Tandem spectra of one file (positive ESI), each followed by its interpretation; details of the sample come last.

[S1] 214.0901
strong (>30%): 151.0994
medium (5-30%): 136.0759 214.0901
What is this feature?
C10H16NO2S+; most likely C10H15NO2S as [M+H]+. No structure assigned. It comes off at 165 s.
Chance of each structure for C10H15NO2S [M+H]+: 4-methoxy-3,5-dimethyl-2-(methylsulfinylmethyl)pyridine, COc1c(C)cnc(CS(C)=O)c1C (0.15) | other (0.85)
Annotated peaks: 136.0759 = C8H10NO+ loss of C2H6OS | 151.0994 = C9H13NO+• | 214.0901 = C10H16NO2S+ precursor

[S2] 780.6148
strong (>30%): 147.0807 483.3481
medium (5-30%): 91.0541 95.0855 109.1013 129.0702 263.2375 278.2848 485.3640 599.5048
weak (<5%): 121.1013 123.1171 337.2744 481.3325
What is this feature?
C49H82NO6+; most likely C49H78O6 as [M+NH4]+. No structure assigned. It comes off at 1435 s.
Chance of each structure for C49H78O6 [M+NH4]+: CCCCCC=CCC=CCCCCCCCC(=O)OCC(COC(=O)CCCc1ccccc1)OC(=O)CCCCCCCC=CCC=CCCCCC (in silico) (0.06) | CCCCCC=CCC=CCCCCCCCC(=O)OCC(COC(=O)CCCCCCCC=CCC=CCCCCC)OC(=O)CCCc1ccccc1 (in silico) (0.06) | other (0.88)
Annotated peaks: 91.0541 = C7H7+ | 95.0855 = C7H11+ | 109.1013 = C8H13+ | 121.1013 = C9H13+ | 123.1171 = C9H15+ | 129.0702 = C10H9+ | 147.0807 = C10H11O+ | 263.2375 = C18H31O+ | 278.2848 = C19H36N+ | 337.2744 = C21H37O3+ | 481.3325 = C31H45O4+ | 483.3481 = C31H47O4+ | 485.3640 = C31H49O4+ | 599.5048 = C39H67O4+

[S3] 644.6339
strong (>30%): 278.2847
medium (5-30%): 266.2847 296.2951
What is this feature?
The ion is C43H82NO2+. Class: Sphingolipids. It comes off at 1486 s.
Annotated peaks: 266.2847 = C18H36N+ | 278.2847 = C19H36N+ | 296.2951 = C19H38NO+

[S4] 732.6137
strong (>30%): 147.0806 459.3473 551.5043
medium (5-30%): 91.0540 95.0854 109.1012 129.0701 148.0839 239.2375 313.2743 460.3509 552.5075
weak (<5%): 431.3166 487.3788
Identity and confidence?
C45H82NO6+; most likely C45H78O6 as [M+NH4]+. No structure assigned. Class: Glycerolipids. It comes off at 1507 s.
Chance of each structure for C45H78O6 [M+NH4]+: CCCCCCCCCCCCCCCC(=O)OCC(COC(=O)CCCc1ccccc1)OC(=O)CCCCCCCCCCCCCCC (in silico) (0.11) | CCCCCCCCCCCCCCCC(=O)OCC(COC(=O)CCCCCCCCCCCCCCC)OC(=O)CCCc1ccccc1 (in silico) (0.08) | other (0.81)
Annotated peaks: 91.0540 = C7H7+ | 95.0854 = C7H11+ | 109.1012 = C8H13+ | 129.0701 = C10H9+ | 147.0806 = C10H11O+ | 239.2375 = C16H31O+ | 313.2743 = C19H37O3+ | 431.3166 = C27H43O4+ | 459.3473 = C29H47O4+ | 487.3788 = C31H51O4+ | 551.5043 = C35H67O4+

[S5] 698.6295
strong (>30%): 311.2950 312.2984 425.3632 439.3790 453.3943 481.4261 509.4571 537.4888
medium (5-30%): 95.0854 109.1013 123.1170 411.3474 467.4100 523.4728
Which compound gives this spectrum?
triacylglycerol; TG 39:0; C42H80O6; [M+NH4]+. Only the total of carbons and double bonds is known. It comes off at 1541 s.
Annotated peaks: 95.0854 = C7H11+ | 109.1013 = C8H13+ | 123.1170 = C9H15+ | 311.2950 = C20H39O2+ | 411.3474 = C25H47O4+ | 425.3632 = C26H49O4+ | 439.3790 = C27H51O4+ | 453.3943 = C28H53O4+ | 467.4100 = C29H55O4+ | 481.4261 = C30H57O4+ | 509.4571 = C32H61O4+ | 523.4728 = C33H63O4+ | 537.4888 = C34H65O4+

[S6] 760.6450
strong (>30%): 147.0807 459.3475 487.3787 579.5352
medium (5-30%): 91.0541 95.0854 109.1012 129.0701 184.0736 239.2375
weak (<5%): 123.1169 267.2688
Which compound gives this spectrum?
C47H86NO6+; most likely C47H82O6 as [M+NH4]+. No structure assigned. Class: Glycerolipids. It comes off at 1553 s.
Chance of each structure for C47H82O6 [M+NH4]+: CCCCCCCCCCCCCCCCCC(=O)OCC(COC(=O)CCCc1ccccc1)OC(=O)CCCCCCCCCCCCCCC (in silico) (0.09) | CCCCCCCCCCCCCCCCCC(=O)OCC(COC(=O)CCCCCCCCCCCCCCC)OC(=O)CCCc1ccccc1 (in silico) (0.06) | CCCCCCCCCCCCCCCCCC(=O)OC(COC(=O)CCCCCCCCCCCCCCC)COC(=O)CCCc1ccccc1 (in silico) (0.04) | other (0.81)
Annotated peaks: 91.0541 = C7H7+ | 95.0854 = C7H11+ | 109.1012 = C8H13+ | 123.1169 = C9H15+ | 129.0701 = C10H9+ | 147.0807 = C10H11O+ | 239.2375 = C16H31O+ | 267.2688 = C18H35O+ | 459.3475 = C29H47O4+ | 487.3787 = C31H51O4+ | 579.5352 = C37H71O4+

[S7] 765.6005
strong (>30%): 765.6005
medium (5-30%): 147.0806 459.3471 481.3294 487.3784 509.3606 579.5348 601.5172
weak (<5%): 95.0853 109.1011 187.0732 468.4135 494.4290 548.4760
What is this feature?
C47H82NaO6+; most likely C47H82O6 as [M+Na]+. No structure assigned. Class: Glycerolipids. It comes off at 1557 s.
Chance of each structure for C47H82O6 [M+Na]+: CCCCCCCCCCCCCCCCCC(=O)OCC(COC(=O)CCCCCCCCCCCCCCC)OC(=O)CCCc1ccccc1 (in silico) (0.05) | CCCCCCCCCCCCCCCCCC(=O)OCC(COC(=O)CCCc1ccccc1)OC(=O)CCCCCCCCCCCCCCC (in silico) (0.03) | CCCCCCCCCCCCCCCCCC(=O)OC(COC(=O)CCCCCCCCCCCCCCC)COC(=O)CCCc1ccccc1 (in silico) (0.03) | other (0.89)
Annotated peaks: 95.0853 = C7H11+ | 109.1011 = C8H13+ | 147.0806 = C10H11O+ | 187.0732 = C10H12NaO2+ | 459.3471 = C29H47O4+ | 481.3294 = C29H46NaO4+ | 487.3784 = C31H51O4+ | 509.3606 = C31H50NaO4+ | 765.6005 = C47H82NaO6+ precursor

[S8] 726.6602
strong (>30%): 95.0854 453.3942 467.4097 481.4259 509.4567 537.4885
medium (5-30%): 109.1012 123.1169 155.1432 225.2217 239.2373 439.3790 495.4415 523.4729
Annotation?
Level 3: TG 41:0 | C44H84O6 | [M+NH4]+. It comes off at 1579 s.
Annotated peaks: 95.0854 = C7H11+ | 109.1012 = C8H13+ | 123.1169 = C9H15+ | 155.1432 = C10H19O+ | 225.2217 = C15H29O+ | 239.2373 = C16H31O+ | 439.3790 = C27H51O4+ | 453.3942 = C28H53O4+ | 467.4097 = C29H55O4+ | 481.4259 = C30H57O4+ | 495.4415 = C31H59O4+ | 509.4567 = C32H61O4+ | 523.4729 = C33H63O4+ | 537.4885 = C34H65O4+

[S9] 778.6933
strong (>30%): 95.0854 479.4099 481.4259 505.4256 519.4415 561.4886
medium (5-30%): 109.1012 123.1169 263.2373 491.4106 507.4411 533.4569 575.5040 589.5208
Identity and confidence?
[M+NH4]+ of TG 45:2, C48H88O6 (rule-based lipid annotation). Sum composition; the individual chains are not resolved. It comes off at 1588 s.
Annotated peaks: 95.0854 = C7H11+ | 109.1012 = C8H13+ | 123.1169 = C9H15+ | 263.2373 = C18H31O+ | 479.4099 = C30H55O4+ | 481.4259 = C30H57O4+ | 491.4106 = C31H55O4+ | 505.4256 = C32H57O4+ | 507.4411 = C32H59O4+ | 519.4415 = C33H59O4+ | 533.4569 = C34H61O4+ | 561.4886 = C36H65O4+ | 575.5040 = C37H67O4+ | 589.5208 = C38H69O4+

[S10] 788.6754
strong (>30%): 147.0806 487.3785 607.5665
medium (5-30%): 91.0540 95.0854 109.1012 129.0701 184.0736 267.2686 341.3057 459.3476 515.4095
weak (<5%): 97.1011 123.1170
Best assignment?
C49H90NO6+; most likely C49H86O6 as [M+NH4]+. No structure assigned. It comes off at 1595 s.
Chance of each structure for C49H86O6 [M+NH4]+: CCCCCCCCCCCCCCCCCC(=O)OCC(COC(=O)CCCc1ccccc1)OC(=O)CCCCCCCCCCCCCCCCC (in silico) (0.16) | CCCCCCCCCCCCCCCCCC(=O)OCC(COC(=O)CCCCCCCCCCCCCCCCC)OC(=O)CCCc1ccccc1 (in silico) (0.03) | other (0.81)
Annotated peaks: 91.0540 = C7H7+ | 95.0854 = C7H11+ | 97.1011 = C7H13+ | 109.1012 = C8H13+ | 123.1170 = C9H15+ | 129.0701 = C10H9+ | 147.0806 = C10H11O+ | 184.0736 = C9H12O4+• | 267.2686 = C18H35O+ | 341.3057 = C21H41O3+ | 459.3476 = C29H47O4+ | 487.3785 = C31H51O4+ | 515.4095 = C33H55O4+ | 607.5665 = C39H75O4+

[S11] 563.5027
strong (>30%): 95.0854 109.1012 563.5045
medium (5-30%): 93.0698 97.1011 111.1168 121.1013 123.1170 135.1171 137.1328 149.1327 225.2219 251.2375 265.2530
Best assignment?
The ion is C36H67O4+. Class: Glycerolipids. It comes off at 1680 s.
Annotated peaks: 93.0698 = C7H9+ | 95.0854 = C7H11+ | 97.1011 = C7H13+ | 109.1012 = C8H13+ | 111.1168 = C8H15+ | 121.1013 = C9H13+ | 123.1170 = C9H15+ | 135.1171 = C10H15+ | 137.1328 = C10H17+ | 149.1327 = C11H17+ | 225.2219 = C15H29O+ | 251.2375 = C17H31O+ | 265.2530 = C18H33O+ | 563.5045 = C36H67O4+ precursor

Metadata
Organism or sample type: Homo sapiens
MS platform: LTQ Velos ETD
Study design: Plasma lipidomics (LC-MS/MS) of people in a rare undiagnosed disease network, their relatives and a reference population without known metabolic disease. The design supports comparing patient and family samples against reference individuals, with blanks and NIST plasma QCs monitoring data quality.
Method: LC-MS/MS lipidomics positive mode
Material: blood plasma
Clinical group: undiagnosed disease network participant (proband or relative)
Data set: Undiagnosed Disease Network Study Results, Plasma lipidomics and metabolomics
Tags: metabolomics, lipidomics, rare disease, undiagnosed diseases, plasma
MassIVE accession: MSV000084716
